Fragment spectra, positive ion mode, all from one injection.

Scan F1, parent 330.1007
ms2 = [(330.1006, 100.0, "C14H20NO6S+ precursor"), (133.0649, 40.6, "C9H9O+"), (179.0703, 35.4, "C10H11O3+"), (135.0441, 23.0, "C8H7O2+"), (114.0915, 16.9, "C6H12NO+"), (142.0863, 16.5, "C7H12NO2+"), (60.0447, 14.8, "C2H6NO+"), (288.0901, 14.4, "C12H18NO5S+"), (95.0492, 14.3, "C6H7O+"), (161.0597, 14.0, "C10H9O2+"), (204.9949, 13.7), (121.0648, 13.6, "C8H9O+"), (207.0478, 13.3, "C11H11O2S+"), (252.0691, 12.5, "C12H14NO3S+"), (107.0492, 10.9, "C7H7O+"), (105.0700, 10.4, "C8H9+"), (178.0862, 10.3, "C10H12NO2+"), (152.0703, 9.9, "C8H10NO2+"), (270.0798, 9.8, "C12H16NO4S+"), (109.1011, 9.3, "C8H13+"), (150.0444, 9.1), (185.0267, 8.8, "C8H9O3S+")]
-> Composition C14H20NO6S+; not identified further. Estimated probability 0.95. Observed at 2.4 min.

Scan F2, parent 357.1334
ms2 = [(161.0599, 100.0, "C10H9O2+"), (133.0650, 23.4, "C9H9O+"), (135.0442, 19.3, "C8H7O2+"), (105.0700, 16.3, "C8H9+"), (95.0492, 10.5, "C6H7O+"), (179.0704, 8.8, "C10H11O3+"), (139.0389, 7.2, "C7H7O3+"), (162.0634, 6.6), (121.0283, 5.3, "C7H5O2+"), (235.1081, 4.4), (119.0491, 4.3, "C8H7O+"), (86.0965, 4.2), (253.1188, 3.9), (269.0326, 3.2), (81.0699, 3.1)]
-> Composition C20H21O6+; not identified further. Estimated probability 1.00. Observed at 2.4 min.

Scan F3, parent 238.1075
ms2 = [(238.1072, 100.0, "C12H16NO4+ precursor"), (198.1126, 54.5), (95.0492, 41.9, "C6H7O+"), (161.0598, 41.3, "C10H9O2+"), (134.0601, 37.2, "C8H8NO+"), (135.0441, 28.4, "C8H7O2+"), (152.0706, 26.4, "C8H10NO2+"), (179.0704, 24.7, "C10H11O3+"), (178.0863, 23.6, "C10H12NO2+"), (138.0550, 22.9, "C7H8NO2+"), (133.0648, 21.1, "C9H9O+"), (60.0447, 18.5, "C2H6NO+"), (196.0968, 16.0, "C10H14NO3+"), (119.0492, 15.6, "C8H7O+"), (107.0492, 13.3, "C7H7O+"), (160.0758, 12.0, "C10H10NO+"), (112.0757, 11.3, "C6H10NO+"), (121.0285, 10.6, "C7H5O2+"), (105.0700, 9.3, "C8H9+"), (84.0808, 8.4, "C5H10N+"), (136.0758, 8.0, "C8H10NO+"), (120.0445, 7.6, "C7H6NO+")]
-> Composition C12H16NO4+; not identified further. Estimated probability 0.99. Observed at 2.4 min.

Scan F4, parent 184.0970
ms2 = [(184.0966, 100.0, "C9H14NO3+ precursor"), (139.0754, 39.8, "C8H11O2+"), (125.0597, 29.9, "C7H9O2+"), (167.0703, 24.9, "C9H11O3+"), (72.0808, 12.9, "C4H10N+"), (141.0546, 9.9, "C7H9O3+"), (81.0699, 9.9, "C6H9+"), (165.0910, 9.5), (166.0852, 8.7), (121.1012, 7.9), (93.0699, 7.9, "C7H9+"), (121.0648, 7.0, "C8H9O+"), (119.0855, 6.4), (97.0648, 5.8, "C6H9O+"), (167.1066, 5.6), (55.0546, 5.4, "C4H7+"), (99.0441, 5.4, "C5H7O2+"), (123.0803, 5.3, "C8H11O+"), (95.0855, 5.3, "C7H11+"), (123.0440, 5.2, "C7H7O2+"), (157.0859, 5.0, "C8H13O3+"), (83.0491, 4.9, "C5H7O+")]
-> Ion C9H14NO3+, likely [M+H]+ of C9H13NO3; structure open. Estimated probability 0.92. Observed at 2.4 min.
Candidates for C9H13NO3 [M+H]+, with the chance of each: 3-Aipta, CC(=O)C1=C(O)C(C(C)C)NC1=O 0.20; other 0.80

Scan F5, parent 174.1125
ms2 = [(86.0964, 100.0, "C5H12N+"), (132.1019, 38.0, "C6H14NO2+"), (128.1070, 32.8, "C7H14NO+"), (147.0441, 7.1), (87.0997, 3.5), (109.1012, 3.0)]
-> [M+H]+ of N-acetyl-l-leucine (C8H15NO3); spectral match. CC(=O)NC(CC(C)C)C(=O)O The isomer N-Acetyl-D-allo-isoleucine (CCC(C)C(NC(C)=O)C(=O)O) fits about as well. Observed at 2.4 min.

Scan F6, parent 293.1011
ms2 = [(257.0809, 100.0, "C15H13O4+"), (275.0913, 37.0, "C15H15O5+"), (229.0859, 22.9, "C14H13O3+"), (293.1021, 12.9, "C15H17O6+ precursor"), (258.0843, 8.4), (193.1386, 7.2), (201.0907, 6.8), (102.0916, 6.5), (239.0707, 6.4, "C15H11O3+"), (202.1080, 6.4), (135.0443, 5.7), (225.0211, 4.9), (81.0699, 4.9), (133.0651, 4.7), (251.0887, 4.6), (288.0521, 4.4), (123.1168, 4.3), (231.1012, 4.2, "C14H15O3+"), (213.0909, 3.9, "C14H13O2+"), (275.2004, 3.8), (85.0647, 3.5), (270.0424, 3.4)]
-> Tentative: Altenuene (C15H16O6, [M+H]+), c1c(OC)cc(O)c2c1C1=CC(O)C(O)CC1(C)OC2=O, or a close isomer. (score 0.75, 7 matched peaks). Observed at 2.5 min.

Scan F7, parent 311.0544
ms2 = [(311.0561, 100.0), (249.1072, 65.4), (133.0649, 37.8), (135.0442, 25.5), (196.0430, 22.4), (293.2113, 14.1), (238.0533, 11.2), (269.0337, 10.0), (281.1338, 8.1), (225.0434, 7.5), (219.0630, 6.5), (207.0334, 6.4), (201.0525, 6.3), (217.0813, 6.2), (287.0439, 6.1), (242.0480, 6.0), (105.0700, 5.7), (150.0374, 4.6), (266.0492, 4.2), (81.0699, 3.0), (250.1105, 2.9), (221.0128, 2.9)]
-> Unassigned. Observed at 2.5 min.

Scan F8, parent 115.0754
ms2 = [(69.0700, 100.0, "C5H9+"), (57.0702, 74.0, "C4H9+"), (79.0543, 58.2, "C6H7+"), (115.0754, 50.1, "C6H11O2+ precursor"), (97.0649, 48.7, "C6H9O+"), (67.0544, 10.8, "C5H7+"), (71.0492, 9.6, "C4H7O+"), (55.0546, 9.4, "C4H7+"), (55.0182, 5.5, "C3H3O+"), (73.0648, 4.6, "C4H9O+"), (96.0808, 4.5), (70.0652, 4.3), (73.0284, 4.2, "C3H5O2+"), (70.0733, 4.1), (87.0440, 3.5), (69.0335, 3.4), (53.0025, 3.2), (80.0576, 3.0)]
-> Composition C6H11O2+; not identified further. Estimated probability 1.00. Observed at 2.5 min.

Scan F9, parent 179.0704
ms2 = [(179.0703, 100.0, "C10H11O3+ precursor"), (161.0597, 65.4, "C10H9O2+"), (95.0492, 61.3, "C6H7O+"), (133.0648, 38.1, "C9H9O+"), (105.0699, 31.6, "C8H9+"), (119.0492, 14.1, "C8H7O+"), (137.0598, 11.3, "C8H9O2+"), (57.0338, 9.1, "C3H5O+"), (151.0754, 8.6, "C9H11O2+"), (79.0543, 5.4, "C6H7+"), (111.0441, 5.3, "C6H7O2+"), (91.0542, 4.7, "C7H7+"), (85.0284, 3.8, "C4H5O2+"), (162.0632, 3.8), (115.0542, 3.7, "C9H7+"), (55.0182, 3.5, "C3H3O+"), (83.0128, 3.3, "C4H3O2+"), (135.0442, 3.3, "C8H7O2+"), (109.0649, 3.2, "C7H9O+"), (81.0699, 3.1, "C6H9+"), (117.0699, 3.0, "C9H9+"), (107.0492, 3.0, "C7H7O+")]
-> Composition C10H11O3+; not identified further. Estimated probability 1.00. Observed at 2.5 min.

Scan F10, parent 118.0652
ms2 = [(91.0543, 100.0, "C7H7+"), (118.0652, 51.6, "C8H8N+ precursor"), (95.0492, 14.8), (53.0390, 7.0, "C4H5+"), (65.0388, 4.8, "C5H5+")]
-> Composition C8H8N+; not identified further. Estimated probability 1.00. Observed at 2.5 min.

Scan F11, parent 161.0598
ms2 = [(161.0597, 100.0, "C10H9O2+ precursor"), (105.0700, 72.9, "C8H9+"), (133.0648, 67.2, "C9H9O+"), (115.0543, 10.2, "C9H7+"), (119.0492, 10.1, "C8H7O+"), (79.0543, 5.9, "C6H7+"), (117.0699, 4.9, "C9H9+"), (91.0542, 4.9, "C7H7+"), (120.0808, 4.8), (55.0182, 4.5, "C3H3O+"), (134.0682, 4.3), (103.0543, 4.1, "C8H7+"), (106.0732, 3.9)]
-> Composition C10H9O2+; not identified further. Estimated probability 1.00. Observed at 2.5 min.

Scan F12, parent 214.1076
ms2 = [(172.0968, 100.0, "C8H14NO3+"), (214.1075, 24.9, "C10H16NO4+ precursor"), (107.0492, 18.0, "C7H7O+"), (95.0492, 16.9, "C6H7O+"), (86.0964, 10.7), (57.0702, 10.1, "C4H9+"), (119.0492, 8.5, "C8H7O+"), (79.0543, 7.6, "C6H7+"), (85.0648, 7.6, "C5H9O+"), (135.0441, 6.1, "C8H7O2+"), (151.0743, 6.0), (81.0699, 5.5, "C6H9+"), (95.0855, 5.1, "C7H11+"), (173.1004, 5.1), (123.0441, 5.1, "C7H7O2+"), (179.0703, 4.8, "C10H11O3+"), (83.0492, 4.5, "C5H7O+"), (105.0700, 4.5, "C8H9+"), (123.0805, 4.2, "C8H11O+"), (97.0648, 4.2, "C6H9O+"), (133.0648, 4.1, "C9H9O+"), (85.0284, 3.5)]
-> Composition C10H16NO4+; not identified further. Estimated probability 1.00. Observed at 2.5 min.

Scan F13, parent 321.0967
ms2 = [(151.0391, 100.0, "C8H7O3+"), (303.0863, 95.8, "C16H15O6+"), (165.0547, 35.4, "C9H9O3+"), (281.0997, 20.8), (191.0849, 20.6, "C15H11+"), (207.0652, 16.4, "C11H11O4+"), (321.0964, 14.7, "C16H17O7+ precursor"), (304.0892, 10.7), (201.0548, 10.6, "C12H9O3+"), (97.0285, 10.2, "C5H5O2+"), (285.0759, 9.9, "C16H13O5+"), (133.0286, 9.2, "C8H5O2+"), (114.0551, 8.2), (257.0810, 6.9, "C15H13O4+"), (128.1072, 6.2), (279.0840, 5.5), (123.0441, 5.4, "C7H7O2+"), (303.1324, 5.3), (173.0596, 5.2, "C11H9O2+"), (152.0424, 5.1), (163.1119, 4.9), (56.9651, 4.7)]
-> Ion C16H17O7+, likely [M+H]+ of C16H16O7; structure open. Estimated probability 0.79. Observed at 2.6 min.
Candidates for C16H16O7 [M+H]+, with the chance of each: 4'-Methyl-epigallocatechin, COc1c(O)cc(C2Oc3cc(O)cc(O)c3CC2O)cc1O 0.08; Oc1cc(O)c2c(c1)OC(Cc1cc(O)c(O)c(O)c1)C(O)C2 0.06; other 0.86

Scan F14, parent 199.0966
ms2 = [(115.0754, 100.0, "C6H11O2+"), (69.0700, 88.9, "C5H9+"), (97.0648, 51.7, "C6H9O+"), (181.0860, 44.3, "C10H13O3+"), (85.0648, 44.0, "C5H9O+"), (153.0910, 36.8, "C9H13O2+"), (79.0543, 27.6, "C6H7+"), (125.0234, 21.8, "C6H5O3+"), (55.0546, 19.2, "C4H7+"), (135.0805, 18.8, "C9H11O+"), (97.0285, 17.8, "C5H5O2+"), (81.0335, 16.1, "C5H5O+"), (139.0390, 15.3, "C7H7O3+"), (142.0499, 15.0), (163.0754, 14.7, "C10H11O2+"), (57.0702, 14.1, "C4H9+"), (85.0284, 14.1, "C4H5O2+"), (125.0598, 12.9, "C7H9O2+"), (83.0128, 11.2, "C4H3O2+"), (139.0754, 10.9, "C8H11O2+"), (107.0856, 10.7, "C8H11+"), (67.0544, 10.7, "C5H7+")]
-> Composition C10H15O4+; not identified further. Estimated probability 1.00. Observed at 2.6 min.

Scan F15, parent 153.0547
ms2 = [(107.0492, 100.0, "C7H7O+"), (79.0543, 93.7, "C6H7+"), (135.0441, 22.2, "C8H7O2+"), (125.0598, 8.2, "C7H9O2+"), (95.0492, 7.7, "C6H7O+"), (111.0441, 6.6, "C6H7O2+"), (153.0547, 6.5, "C8H9O3+ precursor"), (108.0524, 5.2), (97.0648, 4.8, "C6H9O+"), (121.0284, 4.5, "C7H5O2+"), (83.0491, 4.4, "C5H7O+"), (109.0284, 4.3, "C6H5O2+"), (80.0575, 4.2), (107.0855, 3.9), (81.0699, 3.8), (135.0804, 3.3), (110.0601, 3.0), (55.0182, 3.0)]
-> Ion C8H9O3+, likely [M+H]+ of C8H8O3; structure open. Estimated probability 0.96. Observed at 2.6 min.
Candidates for C8H8O3 [M+H]+, with the chance of each: 6,8a-dihydro-4aH-pyrano[3,2-b]pyran-2-one, O=C1C=CC2OCC=CC2O1 0.06; CC1OC1C=C1C=CC(=O)O1 (in silico) 0.06; 5-[(E)-4-hydroxybut-2-enylidene]furan-2-one, O=C1C=CC(=CC=CCO)O1 0.03; other 0.85

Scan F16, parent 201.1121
ms2 = [(183.1018, 100.0, "C10H15O3+"), (113.0233, 73.0, "C5H5O3+"), (69.0700, 34.3, "C5H9+"), (165.0912, 26.2, "C10H13O2+"), (85.0284, 24.4, "C4H5O2+"), (116.0787, 21.5), (119.0856, 19.3, "C9H11+"), (115.0754, 16.7, "C6H11O2+"), (70.0733, 14.7), (97.0648, 14.2, "C6H9O+"), (123.0804, 12.9, "C8H11O+"), (95.0856, 11.6, "C7H11+"), (137.0962, 11.2, "C9H13O+"), (147.0805, 11.1, "C10H11O+"), (85.0648, 10.7, "C5H9O+"), (98.0682, 10.2), (81.0699, 9.5, "C6H9+"), (79.0543, 8.8, "C6H7+"), (182.0897, 8.1), (86.0681, 7.4), (55.0546, 6.7, "C4H7+"), (89.0233, 6.1, "C3H5O3+")]
-> Composition C10H17O4+; not identified further. Estimated probability 1.00. Observed at 2.6 min.

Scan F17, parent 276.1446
ms2 = [(181.0860, 100.0, "C10H13O3+"), (115.0755, 31.5, "C6H11O2+"), (174.0043, 22.8), (199.0967, 16.1, "C10H15O4+"), (201.9993, 15.2), (81.0336, 10.0, "C5H5O+"), (259.0602, 7.6), (97.0649, 7.5, "C6H9O+"), (163.0749, 7.5, "C10H11O2+"), (55.0546, 7.4, "C4H7+"), (97.0284, 6.7, "C5H5O2+"), (153.0547, 6.4), (231.0653, 6.2), (182.0895, 5.5), (139.0390, 5.5, "C7H7O3+"), (79.0543, 4.8, "C6H7+"), (241.1073, 4.8, "C12H17O5+"), (69.0700, 4.6, "C5H9+"), (121.0649, 4.6, "C8H9O+"), (121.0285, 4.5, "C7H5O2+"), (83.0492, 4.3, "C5H7O+"), (135.0805, 4.1, "C9H11O+")]
-> Ion C12H22NO6+, likely [M+NH4]+ of C12H18O6; structure open. Estimated probability 0.98. Observed at 2.6 min.

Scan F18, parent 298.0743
ms2 = [(252.0690, 100.0, "C12H14NO3S+"), (206.0636, 44.3, "C11H12NOS+"), (298.0745, 42.4, "C13H16NO5S+ precursor"), (216.1231, 25.4), (86.0601, 12.5, "C4H8NO+"), (253.0720, 8.7), (193.0497, 8.7, "C10H9O4+"), (234.0586, 7.9, "C12H12NO2S+"), (81.0699, 6.9, "C6H9+"), (279.2321, 6.9), (210.0583, 6.5, "C10H12NO2S+"), (130.0653, 6.5, "C9H8N+"), (95.0856, 6.0, "C7H11+"), (173.0836, 5.9), (164.0529, 5.1, "C9H10NS+"), (99.0805, 4.9, "C6H11O+"), (238.0526, 4.7, "C11H12NO3S+"), (234.1120, 4.7, "C13H16NO3+"), (256.2636, 4.7), (71.0856, 4.5, "C5H11+"), (84.0809, 4.3, "C5H10N+"), (67.0544, 4.3, "C5H7+")]
-> Tentative composition C13H16NO5S+. Estimated probability 0.59. Observed at 2.6 min.

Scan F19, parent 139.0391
ms2 = [(121.0285, 100.0, "C7H5O2+"), (93.0699, 21.9), (139.0392, 19.3, "C7H7O3+ precursor"), (95.0492, 9.7, "C6H7O+"), (93.0336, 9.6, "C6H5O+"), (65.0388, 8.5, "C5H5+"), (120.0526, 8.3), (121.0646, 7.4), (67.0544, 7.1, "C5H7+"), (122.0318, 6.8), (97.0285, 6.6, "C5H5O2+"), (81.0700, 6.3), (111.0442, 6.3, "C6H7O2+"), (83.0492, 6.1, "C5H7O+"), (97.0649, 6.0), (79.0543, 5.9), (116.9659, 5.8), (111.0805, 5.1), (91.0543, 4.6), (120.0443, 4.4), (56.9651, 4.0), (95.0856, 3.6)]
-> Composition C7H7O3+; not identified further. Estimated probability 1.00. Observed at 2.6 min.

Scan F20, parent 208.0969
ms2 = [(108.0444, 100.0, "C6H6NO+"), (101.0598, 67.1, "C5H9O2+"), (180.1020, 66.6, "C10H14NO2+"), (208.0965, 45.6, "C11H14NO3+ precursor"), (120.0808, 37.7, "C8H10N+"), (131.0856, 36.1, "C10H11+"), (122.0601, 34.9, "C7H8NO+"), (55.0546, 29.7, "C4H7+"), (149.0962, 28.2, "C10H13O+"), (162.0911, 24.0, "C10H12NO+"), (150.0914, 22.1, "C9H12NO+"), (135.0441, 20.4, "C8H7O2+"), (148.0756, 19.6, "C9H10NO+"), (83.0491, 18.7, "C5H7O+"), (191.1066, 17.9), (80.0495, 17.4, "C5H6N+"), (145.1012, 13.7), (84.9597, 12.6), (163.1117, 12.4), (121.0648, 12.3, "C8H9O+"), (107.0856, 11.3, "C8H11+"), (71.0492, 9.1, "C4H7O+")]
-> Composition C11H14NO3+; not identified further. Estimated probability 0.99. Observed at 2.7 min.

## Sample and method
Source: Alternaria
MS platform: Q Exactive
Run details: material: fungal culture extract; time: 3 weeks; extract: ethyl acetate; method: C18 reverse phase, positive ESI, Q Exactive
Title: Chemical and Genetic Fungal Diversity
